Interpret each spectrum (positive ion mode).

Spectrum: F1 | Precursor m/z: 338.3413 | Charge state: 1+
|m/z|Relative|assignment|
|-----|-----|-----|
|79.056|94|C6H7+|
|81.070|463|C6H9+|
|83.086|785|C6H11+|
|85.102|290|C6H13+|
|93.071|121|C7H9+|
|95.086|670|C7H11+|
|97.102|613|C7H13+|
|100.077|113|C5H10NO+|
|107.086|108|C8H11+|
|109.101|399|C8H13+|
|111.081|161|C7H11O+|
|111.118|229|C8H15+|
|121.103|277|C9H13+|
|123.118|218|C9H15+|
|125.098|116|C8H13O+|
|135.119|348|C10H15+|
|149.134|225|C11H17+|
|217.110|117||
|298.314|173|C19H40NO+|
|303.309|336|C22H39+|
|321.319|218|C22H41O+|
|338.342|1000|C22H44NO+ precursor|
//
The ion is C22H44NO+. Class: Fatty Acyls. Elutes at 8.4 min.

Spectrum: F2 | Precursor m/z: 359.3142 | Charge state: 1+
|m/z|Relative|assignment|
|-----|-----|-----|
|75.045|34|C3H7O2+|
|81.071|580|C6H9+|
|83.086|500|C6H11+|
|85.102|661|C6H13+|
|86.106|43||
|89.061|107||
|95.086|987|C7H11+|
|96.090|42||
|97.103|492|C7H13+|
|99.118|47|C7H15+|
|107.072|40||
|109.102|563|C8H13+|
|110.106|55||
|111.117|208|C8H15+|
|117.961|54||
|123.117|216|C9H15+|
|137.134|131|C10H17+|
|163.076|42||
|267.268|214|C18H35O+|
|285.284|146||
|341.305|1000|C21H41O3+|
|342.308|351||
//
Tentative: MG 18:0 (C21H42O4, [M+H]+). Elutes at 8.4 min.

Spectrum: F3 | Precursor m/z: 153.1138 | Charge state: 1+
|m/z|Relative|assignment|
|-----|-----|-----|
|83.061|71|C4H7N2+|
|85.077|92|C4H9N2+|
|88.005|147||
|89.002|343||
|90.948|68||
|95.061|173|C5H7N2+|
|97.010|152||
|97.076|75|C5H9N2+|
|98.008|285||
|98.073|73|C4H8N3+|
|100.015|84||
|109.076|113|C6H9N2+|
|110.072|163|C5H8N3+|
|111.080|127||
|111.092|423|C6H11N2+|
|112.087|788|C5H10N3+|
|113.108|172|C6H13N2+|
|113.964|164||
|114.103|199|C5H12N3+|
|131.974|115||
|136.087|187|C7H10N3+|
|153.113|1000|C7H13N4+ precursor|
//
The ion is C7H13N4+. Elutes at 8.6 min.

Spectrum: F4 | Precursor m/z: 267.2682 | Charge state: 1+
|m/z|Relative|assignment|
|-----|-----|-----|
|79.055|30||
|81.070|663|C6H9+|
|82.074|58||
|83.086|330|C6H11+|
|84.090|20||
|85.066|38||
|85.102|580|C6H13+|
|86.106|34||
|87.045|41||
|95.086|1000|C7H11+|
|96.089|98||
|97.102|323|C7H13+|
|98.986|50||
|99.081|32||
|103.077|44||
|109.101|442|C8H13+|
|110.106|34||
|111.117|117|C8H15+|
|123.117|167|C9H15+|
|136.063|20||
|137.134|48|C10H17+|
//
The ion is C18H35O+. Elutes at 8.9 min.
Chance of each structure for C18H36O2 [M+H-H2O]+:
  stearic acid, CCCCCCCCCCCCCCCCCC(=O)O: 10%
  other: 90%

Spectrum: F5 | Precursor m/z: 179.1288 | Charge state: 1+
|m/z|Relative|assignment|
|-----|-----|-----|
|83.061|104|C4H7N2+|
|95.061|304|C5H7N2+|
|96.057|111|C4H6N3+|
|97.076|375|C5H9N2+|
|109.076|132|C6H9N2+|
|110.072|277|C5H8N3+|
|111.092|203|C6H11N2+|
|112.087|228|C5H10N3+|
|116.972|549||
|119.049|233||
|120.055|97||
|122.072|160|C6H8N3+|
|123.092|95|C7H11N2+|
|136.087|302|C7H10N3+|
|137.082|1000|C6H9N4+|
|137.109|100|C8H13N2+|
|138.102|432|C7H12N3+|
|139.098|375|C6H11N4+|
|139.988|166||
|155.975|100||
|162.102|123|C9H12N3+|
|179.131|537|C9H15N4+ precursor|
//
The ion is C9H15N4+. Elutes at 9.0 min.

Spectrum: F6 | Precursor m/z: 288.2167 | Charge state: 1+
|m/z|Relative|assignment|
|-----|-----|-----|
|81.071|102|C6H9+|
|83.087|53|C6H11+|
|95.087|91|C7H11+|
|99.082|43|C6H11O+|
|109.102|79|C8H13+|
|112.113|40|C7H14N+|
|114.093|101|C6H12NO+|
|120.966|44||
|121.102|42|C9H13+|
|124.089|114||
|128.143|403|C8H18N+|
|139.113|44|C9H15O+|
|158.118|251|C8H16NO2+|
|166.100|88||
|196.209|152||
|227.167|52|C13H23O3+|
|237.895|77||
|242.211|450|C14H28NO2+|
|243.218|112||
|265.892|51||
|271.245|47||
|288.216|1000|C15H30NO4+ precursor|
//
The ion is C15H30NO4+. Elutes at 9.1 min.

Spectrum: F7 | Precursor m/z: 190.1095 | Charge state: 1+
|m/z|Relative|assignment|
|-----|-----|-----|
|81.045|149|C4H5N2+|
|83.061|142|C4H7N2+|
|95.061|167|C5H7N2+|
|107.061|218|C6H7N2+|
|108.056|278|C5H6N3+|
|109.076|312|C6H9N2+|
|110.072|354|C5H8N3+|
|111.080|221||
|112.087|156|C5H10N3+|
|122.071|292|C6H8N3+|
|124.087|177|C6H10N3+|
|134.071|165|C7H8N3+|
|136.088|146|C7H10N3+|
|148.089|376|C8H10N3+|
|149.082|1000|C7H9N4+|
|150.091|341||
|150.104|273|C8H12N3+|
|151.099|275|C7H11N4+|
|163.098|241|C8H11N4+|
|173.082|232|C9H9N4+|
|175.098|173||
|190.109|905|C9H12N5+ precursor|
//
The ion is C9H12N5+. Elutes at 9.1 min.

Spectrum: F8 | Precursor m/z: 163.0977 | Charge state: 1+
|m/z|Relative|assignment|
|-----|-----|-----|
|81.045|269|C4H5N2+|
|82.053|129||
|83.061|167|C4H7N2+|
|95.061|192|C5H7N2+|
|97.076|151|C5H9N2+|
|98.072|67|C4H8N3+|
|107.061|112|C6H7N2+|
|109.076|84|C6H9N2+|
|110.072|92|C5H8N3+|
|113.964|218||
|120.056|91|C6H6N3+|
|121.076|152|C7H9N2+|
|122.071|660|C6H8N3+|
|123.068|103|C5H7N4+|
|123.081|229||
|123.093|83|C7H11N2+|
|124.088|177|C6H10N3+|
|131.974|149||
|136.087|274|C7H10N3+|
|146.071|83|C8H8N3+|
|148.089|128||
|163.098|1000|C8H11N4+ precursor|
//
The ion is C8H11N4+. Elutes at 9.1 min.

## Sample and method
Instrument: Q Exactive
Preparation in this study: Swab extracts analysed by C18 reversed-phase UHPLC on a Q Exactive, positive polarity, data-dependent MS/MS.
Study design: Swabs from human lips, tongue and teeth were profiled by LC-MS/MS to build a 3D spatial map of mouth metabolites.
Method: C18 RP-UHPLC, Q Exactive, positive mode
Run type: standard
Title: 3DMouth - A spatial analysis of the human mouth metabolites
